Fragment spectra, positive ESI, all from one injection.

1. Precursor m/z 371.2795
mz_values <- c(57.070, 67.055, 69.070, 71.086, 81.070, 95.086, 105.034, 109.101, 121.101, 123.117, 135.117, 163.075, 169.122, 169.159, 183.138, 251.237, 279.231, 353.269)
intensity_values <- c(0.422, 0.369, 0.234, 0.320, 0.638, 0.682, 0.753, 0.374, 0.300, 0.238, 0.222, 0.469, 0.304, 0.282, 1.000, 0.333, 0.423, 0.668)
Likely formula C21H38O5 ([M+H]+, ion C21H39O5+). Eluted at 4.2 min.
Peaks:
  m/z 57.070 C4H9+
  m/z 67.055 C5H7+
  m/z 69.070 C5H9+
  m/z 71.086 C5H11+
  m/z 81.070 C6H9+
  m/z 95.086 C7H11+
  m/z 105.034 C7H5O+
  m/z 109.101 C8H13+
  m/z 121.101 C9H13+
  m/z 123.117 C9H15+
  m/z 135.117 C10H15+
  m/z 163.075 C10H11O2+
  m/z 169.122 C10H17O2+
  m/z 169.159 C11H21O+
  m/z 183.138 C11H19O2+ (loss of C10H20O3)
  m/z 251.237 C17H31O+ (loss of C4H8O4)
  m/z 279.231 C18H31O2+ (loss of C3H8O3)
  m/z 353.269 C21H37O4+ (loss of H2O)

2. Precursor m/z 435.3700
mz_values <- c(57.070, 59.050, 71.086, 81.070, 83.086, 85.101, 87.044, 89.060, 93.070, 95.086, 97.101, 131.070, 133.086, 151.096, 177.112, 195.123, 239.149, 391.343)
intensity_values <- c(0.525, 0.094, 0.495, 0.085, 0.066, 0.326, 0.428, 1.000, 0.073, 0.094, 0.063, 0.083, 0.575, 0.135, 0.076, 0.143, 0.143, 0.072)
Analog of Laureth-5 (CCCCCCCCCCCCOCCOCCOCCOCCOCCO); mass difference +28.0313, +C2H4. Ion C24H51O6+, neutral C24H50O6. The scaffold is a hypothesis. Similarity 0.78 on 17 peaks. Eluted at 5.0 min.
Peaks:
  m/z 57.070 C4H9+
  m/z 71.086 C5H11+
  m/z 83.086 C6H11+
  m/z 85.101 C6H13+
  m/z 87.044 C4H7O2+
  m/z 97.101 C7H13+
  m/z 151.096 C6H15O4+
  m/z 195.123 C8H19O5+
  m/z 239.149 C10H23O6+ (loss of C14H28)

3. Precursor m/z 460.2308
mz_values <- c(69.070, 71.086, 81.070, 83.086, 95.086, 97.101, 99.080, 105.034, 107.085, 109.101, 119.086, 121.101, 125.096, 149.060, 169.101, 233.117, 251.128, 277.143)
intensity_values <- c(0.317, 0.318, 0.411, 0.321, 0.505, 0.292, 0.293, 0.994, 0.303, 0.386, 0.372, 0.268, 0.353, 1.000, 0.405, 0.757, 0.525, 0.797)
Likely formula C25H30O7 ([M+NH4]+, ion C25H34NO7+). Eluted at 4.0 min.
Peaks:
  m/z 69.070 C5H9+
  m/z 71.086 C5H11+
  m/z 81.070 C6H9+
  m/z 83.086 C6H11+
  m/z 95.086 C7H11+
  m/z 97.101 C7H13+
  m/z 99.080 C6H11O+
  m/z 105.034 C7H5O+
  m/z 107.085 C8H11+
  m/z 109.101 C8H13+
  m/z 119.086 C9H11+
  m/z 121.101 C9H13+
  m/z 125.096 C8H13O+
  m/z 149.060 C9H9O2+
  m/z 169.101 C13H13+
  m/z 233.117 C14H17O3+
  m/z 251.128 C14H19O4+
  m/z 277.143 C16H21O4+ (loss of C9H13NO3)

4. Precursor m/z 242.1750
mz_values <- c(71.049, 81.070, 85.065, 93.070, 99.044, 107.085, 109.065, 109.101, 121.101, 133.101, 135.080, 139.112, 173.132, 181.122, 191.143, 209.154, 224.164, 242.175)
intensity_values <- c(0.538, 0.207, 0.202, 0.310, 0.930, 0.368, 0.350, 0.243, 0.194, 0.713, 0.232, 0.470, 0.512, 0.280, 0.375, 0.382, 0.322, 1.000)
Best ion formula, uncertain: C13H24NO3+. Eluted at 2.7 min.
Peaks:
  m/z 71.049 C4H7O+ (loss of C9H17NO2)
  m/z 81.070 C6H9+ (loss of C7H15NO3)
  m/z 85.065 C5H9O+ (loss of C8H15NO2)
  m/z 93.070 C7H9+ (loss of C6H15NO3)
  m/z 99.044 C5H7O2+ (loss of C8H17NO)
  m/z 107.085 C8H11+ (loss of C5H13NO3)
  m/z 109.065 C7H9O+ (loss of C6H15NO2)
  m/z 109.101 C8H13+ (loss of C5H11NO3)
  m/z 121.101 C9H13+ (loss of C4H11NO3)
  m/z 133.101 C10H13+ (loss of C3H11NO3)
  m/z 139.112 C9H15O+ (loss of C4H9NO2)
  m/z 181.122 C11H17O2+ (loss of C2H7NO)
  m/z 224.164 C13H22NO2+ (loss of H2O)
  m/z 242.175 C13H24NO3+ (precursor)

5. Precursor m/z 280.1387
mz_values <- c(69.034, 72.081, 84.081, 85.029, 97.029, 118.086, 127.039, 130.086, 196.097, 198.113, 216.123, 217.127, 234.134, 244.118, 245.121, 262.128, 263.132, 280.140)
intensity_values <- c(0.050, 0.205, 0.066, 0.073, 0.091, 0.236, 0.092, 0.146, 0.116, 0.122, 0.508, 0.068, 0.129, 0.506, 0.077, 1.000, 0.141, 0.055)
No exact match. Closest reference: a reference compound, CC(C)CC(NC(C=O)C(O)C(O)C(O)CO)C(=O)O ([M+H]+ 294.1547), shifted by -14.0157 (-CH2). Formula C11H21NO7, [M+H]+. The scaffold is a hypothesis. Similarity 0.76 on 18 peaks. Eluted at 0.4 min.
Peaks:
  m/z 72.081 C4H10N+
  m/z 85.029 C4H5O2+ (loss of C7H17NO5)
  m/z 97.029 C5H5O2+ (loss of C6H17NO5)
  m/z 118.086 C5H12NO2+ (loss of C6H10O5)
  m/z 127.039 C6H7O3+ (loss of C5H15NO4)
  m/z 196.097 C10H14NO3+ (loss of CH8O4)
  m/z 198.113 C10H16NO3+ (loss of CH6O4)
  m/z 216.123 C10H18NO4+ (loss of CH2O2 + H2O)
  m/z 234.134 C10H20NO5+ (loss of CH2O2)
  m/z 244.118 C11H18NO5+ (loss of 2 H2O)
  m/z 262.128 C11H20NO6+ (loss of H2O)
  m/z 280.140 C11H22NO7+ (precursor)

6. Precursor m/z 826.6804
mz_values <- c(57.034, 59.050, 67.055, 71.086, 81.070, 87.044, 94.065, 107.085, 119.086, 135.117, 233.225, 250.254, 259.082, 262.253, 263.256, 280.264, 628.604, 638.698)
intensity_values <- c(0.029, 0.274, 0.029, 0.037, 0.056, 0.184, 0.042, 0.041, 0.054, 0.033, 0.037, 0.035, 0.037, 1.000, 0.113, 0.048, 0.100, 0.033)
Likely formula C48H91NO9 ([M+H]+, ion C48H92NO9+). Eluted at 6.2 min.
Peaks:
  m/z 59.050 C3H7O+
  m/z 81.070 C6H9+
  m/z 87.044 C4H7O2+
  m/z 94.065 C6H8N+
  m/z 107.085 C8H11+
  m/z 119.086 C9H11+
  m/z 262.253 C18H32N+
  m/z 280.264 C18H34NO+
  m/z 628.604 C42H78NO2+ (loss of C6H14O7)

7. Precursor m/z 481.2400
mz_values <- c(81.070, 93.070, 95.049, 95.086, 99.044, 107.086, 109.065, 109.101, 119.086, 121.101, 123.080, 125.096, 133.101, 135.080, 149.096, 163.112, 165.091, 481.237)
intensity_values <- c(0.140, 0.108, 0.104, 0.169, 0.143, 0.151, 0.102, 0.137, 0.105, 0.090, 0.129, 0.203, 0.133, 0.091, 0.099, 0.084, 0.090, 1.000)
Ion formula C23H38NaO9+; adduct and structure open. Another ion of the same compound would help confirm this. Eluted at 3.4 min.
Peaks:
  m/z 81.070 C6H9+
  m/z 93.070 C7H9+
  m/z 95.049 C6H7O+
  m/z 95.086 C7H11+
  m/z 99.044 C5H7O2+
  m/z 107.086 C8H11+
  m/z 109.065 C7H9O+
  m/z 109.101 C8H13+
  m/z 119.086 C9H11+
  m/z 121.101 C9H13+
  m/z 123.080 C8H11O+
  m/z 125.096 C8H13O+
  m/z 133.101 C10H13+
  m/z 135.080 C9H11O+
  m/z 149.096 C10H13O+
  m/z 163.112 C11H15O+
  m/z 165.091 C10H13O2+
  m/z 481.237 C23H38NaO9+ (precursor)

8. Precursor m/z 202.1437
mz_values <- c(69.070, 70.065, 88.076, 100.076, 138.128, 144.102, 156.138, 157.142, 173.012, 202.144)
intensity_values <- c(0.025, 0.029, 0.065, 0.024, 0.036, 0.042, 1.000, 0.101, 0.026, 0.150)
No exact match. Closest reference: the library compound, CCC(C)C(NCC(O)C(O)CO)C(=O)O ([M+H]+ 236.1492), shifted by -34.0055 (-H2O2). So [M+H]+ of C10H19NO3. Probably H2O2 fewer; the site is not known. The link is tentative. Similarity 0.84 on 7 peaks. Eluted at 0.5 min.
Peaks:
  m/z 70.065 C4H8N+ (loss of C6H12O3)
  m/z 138.128 C9H16N+ (loss of CH2O2 + H2O)
  m/z 144.102 C7H14NO2+ (loss of C3H6O)
  m/z 156.138 C9H18NO+ (loss of CH2O2)
  m/z 202.144 C10H20NO3+ (precursor)

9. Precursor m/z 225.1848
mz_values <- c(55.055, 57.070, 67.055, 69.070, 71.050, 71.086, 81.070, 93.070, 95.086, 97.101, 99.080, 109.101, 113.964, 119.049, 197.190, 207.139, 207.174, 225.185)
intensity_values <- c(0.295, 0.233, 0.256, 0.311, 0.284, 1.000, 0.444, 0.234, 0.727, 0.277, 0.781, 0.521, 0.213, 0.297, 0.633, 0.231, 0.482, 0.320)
Ion formula C14H25O2+; adduct and structure open. Eluted at 4.1 min.
Peaks:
  m/z 55.055 C4H7+ (loss of C10H18O2)
  m/z 57.070 C4H9+ (loss of C10H16O2)
  m/z 67.055 C5H7+ (loss of C9H18O2)
  m/z 69.070 C5H9+ (loss of C9H16O2)
  m/z 71.050 C4H7O+ (loss of C10H18O)
  m/z 71.086 C5H11+ (loss of C9H14O2)
  m/z 81.070 C6H9+ (loss of C8H16O2)
  m/z 93.070 C7H9+ (loss of C7H16O2)
  m/z 95.086 C7H11+ (loss of C7H14O2)
  m/z 97.101 C7H13+ (loss of C7H12O2)
  m/z 99.080 C6H11O+ (loss of C8H14O)
  m/z 109.101 C8H13+ (loss of C6H12O2)
  m/z 197.190 C13H25O+ (loss of CO)
  m/z 207.174 C14H23O+ (loss of H2O)
  m/z 225.185 C14H25O2+ (precursor)

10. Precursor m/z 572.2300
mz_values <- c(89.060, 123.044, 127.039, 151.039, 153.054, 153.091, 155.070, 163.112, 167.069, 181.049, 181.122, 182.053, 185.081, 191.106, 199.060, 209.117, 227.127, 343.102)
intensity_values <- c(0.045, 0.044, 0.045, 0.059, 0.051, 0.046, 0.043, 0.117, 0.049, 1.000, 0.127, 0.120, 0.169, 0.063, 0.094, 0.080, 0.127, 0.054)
Likely formula C26H34O13 ([M+NH4]+, ion C26H38NO13+). Eluted at 2.4 min.
Peaks:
  m/z 89.060 C4H9O2+
  m/z 123.044 C7H7O2+
  m/z 127.039 C6H7O3+
  m/z 151.039 C8H7O3+
  m/z 153.054 C8H9O3+
  m/z 153.091 C9H13O2+
  m/z 155.070 C8H11O3+
  m/z 163.112 C11H15O+
  m/z 167.069 C9H11O3+
  m/z 181.049 C9H9O4+
  m/z 181.122 C11H17O2+
  m/z 185.081 C9H13O4+
  m/z 191.106 C12H15O2+
  m/z 199.060 C9H11O5+
  m/z 209.117 C12H17O3+
  m/z 227.127 C12H19O4+
  m/z 343.102 C15H19O9+
Candidates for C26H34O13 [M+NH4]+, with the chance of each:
  COc1cc(C(=O)OCC2OC(Oc3c(OC)cc(CCCO)cc3OC)C(O)C(O)C2O)cc(OC)c1O (in silico) (0.08)
  COc1cc(C(=O)OCC2OC(Oc3c(OC)cc(CC(C)O)cc3OC)C(O)C(O)C2O)cc(OC)c1O (in silico) (0.03)
  something else (0.89)

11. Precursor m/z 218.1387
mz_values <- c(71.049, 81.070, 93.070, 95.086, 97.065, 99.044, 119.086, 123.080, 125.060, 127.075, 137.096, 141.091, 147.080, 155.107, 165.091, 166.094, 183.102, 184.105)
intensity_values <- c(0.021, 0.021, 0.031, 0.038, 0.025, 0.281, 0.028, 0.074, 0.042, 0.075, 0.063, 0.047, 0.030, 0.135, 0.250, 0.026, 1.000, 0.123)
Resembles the [M+NH4]+ spectrum of 2-((1S)-1-Hydroxypentyl)-4-methoxy-2,3-dihydropyran-6-one (CCCCC(O)C1CC(OC)=CC(=O)O1, m/z 232.1543); the precursor differs by -CH2. Formula C10H16O4, [M+NH4]+. Treat the relationship as a lead only. Eluted at 1.6 min.
Peaks:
  m/z 71.049 C4H7O+ (loss of C6H13NO3)
  m/z 81.070 C6H9+ (loss of C4H11NO4)
  m/z 95.086 C7H11+ (loss of C3H9NO4)
  m/z 97.065 C6H9O+ (loss of C4H11NO3)
  m/z 99.044 C5H7O2+ (loss of C5H13NO2)
  m/z 119.086 C9H11+ (loss of CH9NO4)
  m/z 123.080 C8H11O+ (loss of C2H9NO3)
  m/z 127.075 C7H11O2+ (loss of C3H9NO2)
  m/z 137.096 C9H13O+ (loss of CH7NO3)
  m/z 141.091 C8H13O2+ (loss of C2H7NO2)
  m/z 147.080 C10H11O+ (loss of H9NO3)
  m/z 155.107 C9H15O2+ (loss of CH5NO2)
  m/z 165.091 C10H13O2+ (loss of 2 H2O + NH3)
  m/z 183.102 C10H15O3+ (loss of H2O + NH3)

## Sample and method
Organism: Homo sapiens
Mass spectrometer: Q Exactive
This injection: time: day 8; material: oral cavity swab; extract: ethanol-water (9:1); method: C18 reverse phase, positive ESI, Q Exactive
Keywords: SEED, untargeted metabolomics, fecal
